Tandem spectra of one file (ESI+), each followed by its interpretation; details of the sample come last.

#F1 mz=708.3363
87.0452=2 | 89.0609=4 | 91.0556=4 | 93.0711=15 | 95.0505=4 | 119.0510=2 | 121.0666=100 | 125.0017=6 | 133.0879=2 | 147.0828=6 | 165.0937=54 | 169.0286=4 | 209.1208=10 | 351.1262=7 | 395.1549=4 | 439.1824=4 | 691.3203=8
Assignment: No annotation. RT = 484 s

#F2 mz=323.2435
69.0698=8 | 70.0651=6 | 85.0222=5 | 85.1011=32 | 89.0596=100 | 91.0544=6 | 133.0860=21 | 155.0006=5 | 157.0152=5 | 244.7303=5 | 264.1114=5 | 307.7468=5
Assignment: C16H35O6+; most likely C16H34O6 as [M+H]+. No structure assigned. Likely class: Organooxygen compounds. RT = 474 s.
Ranked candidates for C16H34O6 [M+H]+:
  2-[2-[2-[2-(2-hexoxyethoxy)ethoxy]ethoxy]ethoxy]ethanol, CCCCCCOCCOCCOCCOCCOCCO 49%
  CC(C)CCCOCCOCCOCCOCCOCCO 13%
  CCC(C)CCOCCOCCOCCOCCOCCO 10%
  not listed 28%
Fragment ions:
  69.0698: C5H9+
  85.1011: C6H13+
  89.0596: C4H9O2+
  91.0544: C7H7+
  133.0860: C6H13O3+ (C10H22O3 lost)

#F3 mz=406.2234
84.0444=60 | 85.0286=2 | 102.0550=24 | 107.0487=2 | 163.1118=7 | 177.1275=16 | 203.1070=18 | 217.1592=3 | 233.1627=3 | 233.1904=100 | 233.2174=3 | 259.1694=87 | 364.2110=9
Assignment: Ion formula C22H32NO6+; adduct and structure open. RT = 460 s.
Fragment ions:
  84.0444: C4H6NO+
  102.0550: C4H8NO2+
  163.1118: C11H15O+
  177.1275: C12H17O+
  203.1070: C13H15O2+
  233.1904: C16H25O+ (C6H7NO5 lost)
  259.1694: C17H23O2+ (C5H9NO4 lost)
  364.2110: C20H30NO5+ (C2H2O lost)

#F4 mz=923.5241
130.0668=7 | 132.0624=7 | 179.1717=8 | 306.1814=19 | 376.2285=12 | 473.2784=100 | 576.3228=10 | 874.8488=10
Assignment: Unassigned. RT = 466 s

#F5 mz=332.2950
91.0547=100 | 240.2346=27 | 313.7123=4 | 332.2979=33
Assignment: Ion formula C22H38NO+; adduct and structure open. RT = 470 s.
Fragment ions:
  91.0547: C7H7+
  332.2979: C22H38NO+ precursor

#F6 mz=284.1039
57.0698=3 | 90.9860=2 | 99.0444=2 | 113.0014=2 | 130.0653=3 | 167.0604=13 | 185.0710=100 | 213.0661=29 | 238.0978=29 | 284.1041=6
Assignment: C15H14N3O3+; most likely C15H13N3O3 as [M+H]+. No structure assigned. RT = 458 s.
Ranked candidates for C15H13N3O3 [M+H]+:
  2-(9H-pyrido[3,4-b]indole-3-carbonylamino)propanoic acid, CC(NC(=O)c1cc2c(cn1)[nH]c1ccccc12)C(=O)O 29%
  CC(NC(=O)c1nccc2c1[nH]c1ccccc12)C(=O)O (in silico) 15%
  not listed 56%
Fragment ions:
  167.0604: C11H7N2+ (C4H7NO3 lost)
  185.0710: C11H9N2O+ (C4H5NO2 lost)
  213.0661: C12H9N2O2+ (C3H5NO lost)
  238.0978: C14H12N3O+ (CH2O2 lost)
  284.1041: C15H14N3O3+ precursor

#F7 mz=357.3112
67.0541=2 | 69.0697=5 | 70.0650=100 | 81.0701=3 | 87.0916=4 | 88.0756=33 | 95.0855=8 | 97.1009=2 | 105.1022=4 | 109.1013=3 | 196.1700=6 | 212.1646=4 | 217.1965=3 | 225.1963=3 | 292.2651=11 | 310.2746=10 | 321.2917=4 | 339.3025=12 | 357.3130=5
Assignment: C20H41N2O3+; most likely C20H40N2O3 as [M+H]+. No structure assigned. RT = 471 s.
Fragment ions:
  69.0697: C5H9+
  70.0650: C4H8N+
  87.0916: C4H11N2+
  88.0756: C4H10NO+
  95.0855: C7H11+
  196.1700: C12H22NO+ (C8H19NO2 lost)
  310.2746: C19H36NO2+ (CH5NO lost)
  321.2917: C20H37N2O+ (2 H2O lost)
  357.3130: C20H41N2O3+ precursor

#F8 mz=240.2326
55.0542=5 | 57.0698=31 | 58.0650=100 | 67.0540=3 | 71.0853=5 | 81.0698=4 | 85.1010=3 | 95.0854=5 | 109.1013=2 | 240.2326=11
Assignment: Ion formula C15H30NO+; adduct and structure open. RT = 471 s.
Fragment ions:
  55.0542: C4H7+ (C11H23NO lost)
  57.0698: C4H9+ (C11H21NO lost)
  58.0650: C3H8N+ (C12H22O lost)
  71.0853: C5H11+ (C10H19NO lost)
  81.0698: C6H9+ (C9H21NO lost)
  95.0854: C7H11+ (C8H19NO lost)
  240.2326: C15H30NO+ precursor

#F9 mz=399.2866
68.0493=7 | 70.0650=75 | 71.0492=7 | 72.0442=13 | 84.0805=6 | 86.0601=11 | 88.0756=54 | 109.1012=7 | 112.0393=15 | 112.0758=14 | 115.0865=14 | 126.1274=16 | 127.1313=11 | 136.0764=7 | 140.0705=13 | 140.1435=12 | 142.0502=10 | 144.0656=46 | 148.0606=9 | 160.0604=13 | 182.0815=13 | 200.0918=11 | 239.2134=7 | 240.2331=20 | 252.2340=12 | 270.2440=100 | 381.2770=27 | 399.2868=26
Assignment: C21H39N2O5+ fits the precursor and fragments; [M+H]+ of C21H38N2O5. Structure not assigned. RT = 465 s.
Fragment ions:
  68.0493: C4H6N+
  70.0650: C4H8N+
  71.0492: C4H7O+
  72.0442: C3H6NO+
  84.0805: C5H10N+
  86.0601: C4H8NO+
  88.0756: C4H10NO+
  109.1012: C8H13+
  112.0393: C5H6NO2+
  112.0758: C6H10NO+
  115.0865: C5H11N2O+
  126.1274: C8H16N+
  136.0764: C8H10NO+
  140.0705: C7H10NO2+
  140.1435: C9H18N+
  142.0502: C6H8NO3+
  144.0656: C6H10NO3+
  148.0606: C5H10NO4+
  160.0604: C6H10NO4+
  182.0815: C9H12NO3+
  200.0918: C9H14NO4+ (C12H25NO lost)
  240.2331: C15H30NO+ (C6H9NO4 lost)
  270.2440: C16H32NO2+ (C5H7NO3 lost)
  399.2868: C21H39N2O5+ precursor

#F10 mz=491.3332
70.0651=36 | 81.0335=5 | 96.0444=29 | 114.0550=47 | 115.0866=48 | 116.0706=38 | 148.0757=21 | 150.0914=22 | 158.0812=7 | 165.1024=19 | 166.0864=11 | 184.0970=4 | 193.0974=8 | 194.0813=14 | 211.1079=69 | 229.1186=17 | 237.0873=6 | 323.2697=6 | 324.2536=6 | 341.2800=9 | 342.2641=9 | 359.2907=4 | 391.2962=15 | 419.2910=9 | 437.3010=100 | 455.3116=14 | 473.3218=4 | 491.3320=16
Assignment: C24H47N2O8+; most likely C24H46N2O8 as [M+H]+. No structure assigned. RT = 480 s.
Fragment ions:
  70.0651: C4H8N+
  81.0335: C5H5O+
  96.0444: C5H6NO+
  114.0550: C5H8NO2+
  115.0866: C5H11N2O+
  116.0706: C5H10NO2+
  148.0757: C9H10NO+
  150.0914: C9H12NO+
  158.0812: C7H12NO3+
  165.1024: C9H13N2O+
  166.0864: C9H12NO2+
  184.0970: C9H14NO3+
  193.0974: C10H13N2O2+
  194.0813: C10H12NO3+
  211.1079: C10H15N2O3+
  229.1186: C10H17N2O4+
  237.0873: C11H13N2O4+
  323.2697: C19H35N2O2+ (C5H12O6 lost)
  324.2536: C19H34NO3+ (C5H13NO5 lost)
  341.2800: C19H37N2O3+ (C5H10O5 lost)
  342.2641: C19H36NO4+ (C5H11NO4 lost)
  359.2907: C19H39N2O4+ (C5H8O4 lost)
  391.2962: C23H39N2O3+ (CH8O5 lost)
  419.2910: C24H39N2O4+ (H8O4 lost)
  437.3010: C24H41N2O5+ (3 H2O lost)
  455.3116: C24H43N2O6+ (2 H2O lost)
  491.3320: C24H47N2O8+ precursor

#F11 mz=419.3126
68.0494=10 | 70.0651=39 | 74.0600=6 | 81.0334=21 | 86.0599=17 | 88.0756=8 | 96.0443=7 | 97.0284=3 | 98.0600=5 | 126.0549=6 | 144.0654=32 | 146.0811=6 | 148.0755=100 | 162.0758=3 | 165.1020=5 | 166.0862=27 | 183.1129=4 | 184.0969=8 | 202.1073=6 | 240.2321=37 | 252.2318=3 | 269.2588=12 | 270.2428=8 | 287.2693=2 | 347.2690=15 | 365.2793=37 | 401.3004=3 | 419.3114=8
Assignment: Formula only (level 4): C21H42N2O6, [M+H]+. RT = 466 s.
Fragment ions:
  68.0494: C4H6N+
  70.0651: C4H8N+
  74.0600: C3H8NO+
  81.0334: C5H5O+
  86.0599: C4H8NO+
  88.0756: C4H10NO+
  96.0443: C5H6NO+
  98.0600: C5H8NO+
  126.0549: C6H8NO2+
  144.0654: C6H10NO3+
  146.0811: C6H12NO3+
  148.0755: C9H10NO+
  165.1020: C9H13N2O+
  166.0862: C9H12NO2+
  184.0969: C9H14NO3+
  202.1073: C9H16NO4+
  240.2321: C15H30NO+ (C6H13NO5 lost)
  269.2588: C16H33N2O+ (C5H10O5 lost)
  270.2428: C16H32NO2+ (C5H11NO4 lost)
  347.2690: C21H35N2O2+ (H8O4 lost)
  365.2793: C21H37N2O3+ (3 H2O lost)
  419.3114: C21H43N2O6+ precursor

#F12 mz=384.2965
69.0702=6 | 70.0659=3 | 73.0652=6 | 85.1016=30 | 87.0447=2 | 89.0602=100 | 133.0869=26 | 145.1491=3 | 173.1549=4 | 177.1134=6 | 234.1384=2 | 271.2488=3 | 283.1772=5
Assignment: C18H42NO7+; most likely C18H38O7 as [M+NH4]+. No structure assigned. Likely class: Organooxygen compounds. RT = 480 s.
Ranked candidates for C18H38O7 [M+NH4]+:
  CCCCCCOCCOCCOCCOCCOCCOCCO 16%
  CCC(C)CCOCCOCCOCCOCCOCCOCCO 10%
  CC(C)CCCOCCOCCOCCOCCOCCOCCO (in silico) 4%
  not listed 70%
Fragment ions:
  69.0702: C5H9+
  73.0652: C4H9O+
  85.1016: C6H13+
  89.0602: C4H9O2+
  133.0869: C6H13O3+

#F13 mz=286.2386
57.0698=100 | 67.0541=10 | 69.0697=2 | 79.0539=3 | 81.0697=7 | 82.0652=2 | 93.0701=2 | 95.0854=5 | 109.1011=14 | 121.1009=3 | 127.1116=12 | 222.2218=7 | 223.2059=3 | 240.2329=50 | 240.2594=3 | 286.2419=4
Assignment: C16H32NO3+; most likely C16H31NO3 as [M+H]+. No structure assigned. RT = 453 s.
Fragment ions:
  57.0698: C4H9+
  67.0541: C5H7+
  81.0697: C6H9+
  95.0854: C7H11+ (C9H21NO3 lost)
  109.1011: C8H13+ (C8H19NO3 lost)
  127.1116: C8H15O+ (C8H17NO2 lost)
  222.2218: C15H28N+ (CH2O2 + H2O lost)
  240.2329: C15H30NO+ (CH2O2 lost)

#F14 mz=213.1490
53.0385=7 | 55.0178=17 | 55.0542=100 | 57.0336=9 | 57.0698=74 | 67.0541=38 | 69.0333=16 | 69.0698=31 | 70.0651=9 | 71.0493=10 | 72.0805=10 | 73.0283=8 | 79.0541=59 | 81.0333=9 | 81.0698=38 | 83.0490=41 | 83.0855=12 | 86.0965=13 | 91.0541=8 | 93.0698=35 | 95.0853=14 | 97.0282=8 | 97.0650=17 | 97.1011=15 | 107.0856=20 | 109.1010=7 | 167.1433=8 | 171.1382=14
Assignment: Formula only (level 4): ion C12H21O3+; adduct uncertain. RT = 476 s.
Fragment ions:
  53.0385: C4H5+ (C8H16O3 lost)
  55.0178: C3H3O+ (C9H18O2 lost)
  55.0542: C4H7+ (C8H14O3 lost)
  57.0336: C3H5O+ (C9H16O2 lost)
  57.0698: C4H9+ (C8H12O3 lost)
  67.0541: C5H7+ (C7H14O3 lost)
  69.0333: C4H5O+ (C8H16O2 lost)
  69.0698: C5H9+ (C7H12O3 lost)
  71.0493: C4H7O+ (C8H14O2 lost)
  73.0283: C3H5O2+ (C9H16O lost)
  79.0541: C6H7+ (C6H14O3 lost)
  81.0333: C5H5O+ (C7H16O2 lost)
  81.0698: C6H9+ (C6H12O3 lost)
  83.0490: C5H7O+ (C7H14O2 lost)
  83.0855: C6H11+ (C6H10O3 lost)
  91.0541: C7H7+ (C5H14O3 lost)
  93.0698: C7H9+ (C5H12O3 lost)
  95.0853: C7H11+ (C5H10O3 lost)
  97.0282: C5H5O2+ (C7H16O lost)
  97.0650: C6H9O+ (C6H12O2 lost)
  97.1011: C7H13+ (C5H8O3 lost)
  107.0856: C8H11+ (C4H10O3 lost)
  109.1010: C8H13+ (C4H8O3 lost)
  167.1433: C11H19O+ (CH2O2 lost)
  171.1382: C10H19O2+ (C2H2O lost)

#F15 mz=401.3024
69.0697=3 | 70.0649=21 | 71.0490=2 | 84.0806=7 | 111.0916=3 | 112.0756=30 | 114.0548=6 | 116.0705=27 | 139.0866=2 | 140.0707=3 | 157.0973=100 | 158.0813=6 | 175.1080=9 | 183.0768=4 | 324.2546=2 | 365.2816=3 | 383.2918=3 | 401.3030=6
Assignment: C21H41N2O5+; most likely C21H40N2O5 as [M+H]+. No structure assigned. RT = 481 s.
Fragment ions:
  70.0649: C4H8N+
  84.0806: C5H10N+
  112.0756: C6H10NO+
  114.0548: C5H8NO2+
  116.0705: C5H10NO2+
  157.0973: C7H13N2O2+
  158.0813: C7H12NO3+
  175.1080: C7H15N2O3+
  401.3030: C21H41N2O5+ precursor

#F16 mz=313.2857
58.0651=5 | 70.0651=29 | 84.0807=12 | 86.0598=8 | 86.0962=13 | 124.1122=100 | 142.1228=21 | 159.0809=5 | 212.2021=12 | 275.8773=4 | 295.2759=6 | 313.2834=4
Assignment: Ion formula C18H37N2O2+; adduct and structure open. RT = 463 s.
Fragment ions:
  58.0651: C3H8N+
  70.0651: C4H8N+
  84.0807: C5H10N+
  86.0598: C4H8NO+
  86.0962: C5H12N+
  124.1122: C8H14N+ (C10H23NO2 lost)
  142.1228: C8H16NO+ (C10H21NO lost)
  295.2759: C18H35N2O+ (H2O lost)
  313.2834: C18H37N2O2+ precursor

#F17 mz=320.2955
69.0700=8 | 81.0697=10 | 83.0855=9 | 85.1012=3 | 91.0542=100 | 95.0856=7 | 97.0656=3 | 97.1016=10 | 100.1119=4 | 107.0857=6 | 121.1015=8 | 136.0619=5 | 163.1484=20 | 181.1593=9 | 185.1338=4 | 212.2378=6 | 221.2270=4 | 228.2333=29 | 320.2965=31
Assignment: Ion formula C21H38NO+; adduct and structure open. Likely class: Benzene and substituted derivatives. RT = 463 s.
Ranked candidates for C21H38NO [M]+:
  benzyl-(2-hydroxydodecyl)-dimethylazanium, CCCCCCCCCCC(O)C[N+](C)(C)Cc1ccccc1 18%
  benzyl-(12-hydroxydodecyl)-dimethylazanium, C[N+](C)(CCCCCCCCCCCCO)Cc1ccccc1 12%
  benzyl-(11-hydroxydodecyl)-dimethylazanium, CC(O)CCCCCCCCCC[N+](C)(C)Cc1ccccc1 5%
  not listed 65%
Fragment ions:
  69.0700: C5H9+
  81.0697: C6H9+
  83.0855: C6H11+
  91.0542: C7H7+
  95.0856: C7H11+
  97.1016: C7H13+
  107.0857: C8H11+
  121.1015: C9H13+ (C12H25NO lost)
  163.1484: C12H19+ (C9H19NO lost)
  181.1593: C12H21O+ (C9H17N lost)
  212.2378: C14H30N+ (C7H8O lost)
  228.2333: C14H30NO+ (C7H8 lost)
  320.2965: C21H38NO+ precursor

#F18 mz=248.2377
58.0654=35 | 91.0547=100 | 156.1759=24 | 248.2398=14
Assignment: Ion formula C17H30N+; adduct and structure open. Likely class: Benzene and substituted derivatives. RT = 457 s.
Fragment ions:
  58.0654: C3H8N+ (C14H22 lost)
  91.0547: C7H7+ (C10H23N lost)
  248.2398: C17H30N+ precursor

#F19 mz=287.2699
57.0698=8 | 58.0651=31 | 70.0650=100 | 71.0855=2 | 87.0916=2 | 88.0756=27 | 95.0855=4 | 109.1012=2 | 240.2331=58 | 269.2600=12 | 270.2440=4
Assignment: C16H35N2O2+; most likely C16H34N2O2 as [M+H]+. No structure assigned. RT = 469 s.
Fragment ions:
  57.0698: C4H9+
  58.0651: C3H8N+
  70.0650: C4H8N+
  88.0756: C4H10NO+ (C12H25NO lost)
  240.2331: C15H30NO+ (CH5NO lost)
  269.2600: C16H33N2O+ (H2O lost)

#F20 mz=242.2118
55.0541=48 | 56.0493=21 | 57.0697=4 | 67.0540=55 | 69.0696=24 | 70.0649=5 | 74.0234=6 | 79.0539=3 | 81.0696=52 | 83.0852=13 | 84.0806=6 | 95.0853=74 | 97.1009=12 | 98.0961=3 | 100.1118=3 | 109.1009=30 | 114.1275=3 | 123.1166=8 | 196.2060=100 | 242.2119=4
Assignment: C14H28NO2+; most likely C14H27NO2 as [M+H]+. No structure assigned. RT = 460 s.
Fragment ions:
  55.0541: C4H7+ (C10H21NO2 lost)
  56.0493: C3H6N+ (C11H22O2 lost)
  67.0540: C5H7+ (C9H21NO2 lost)
  69.0696: C5H9+ (C9H19NO2 lost)
  70.0649: C4H8N+ (C10H20O2 lost)
  74.0234: C2H4NO2+ (C12H24 lost)
  81.0696: C6H9+ (C8H19NO2 lost)
  83.0852: C6H11+ (C8H17NO2 lost)
  84.0806: C5H10N+ (C9H18O2 lost)
  95.0853: C7H11+ (C7H17NO2 lost)
  97.1009: C7H13+ (C7H15NO2 lost)
  109.1009: C8H13+ (C6H15NO2 lost)
  123.1166: C9H15+ (C5H13NO2 lost)
  196.2060: C13H26N+ (CH2O2 lost)
  242.2119: C14H28NO2+ precursor

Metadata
Source: Burkholderia
Instrument: Orbitrap ID-X
Preparation in this study: Culture extracts made by butanol extraction, XAD resin adsorption or methanol pellet extraction; non-targeted LC-MS/MS on an Orbitrap ID-X.
Medium: M20
Extract: butanol
Method: Orbitrap ID-X LC-MS/MS
Project: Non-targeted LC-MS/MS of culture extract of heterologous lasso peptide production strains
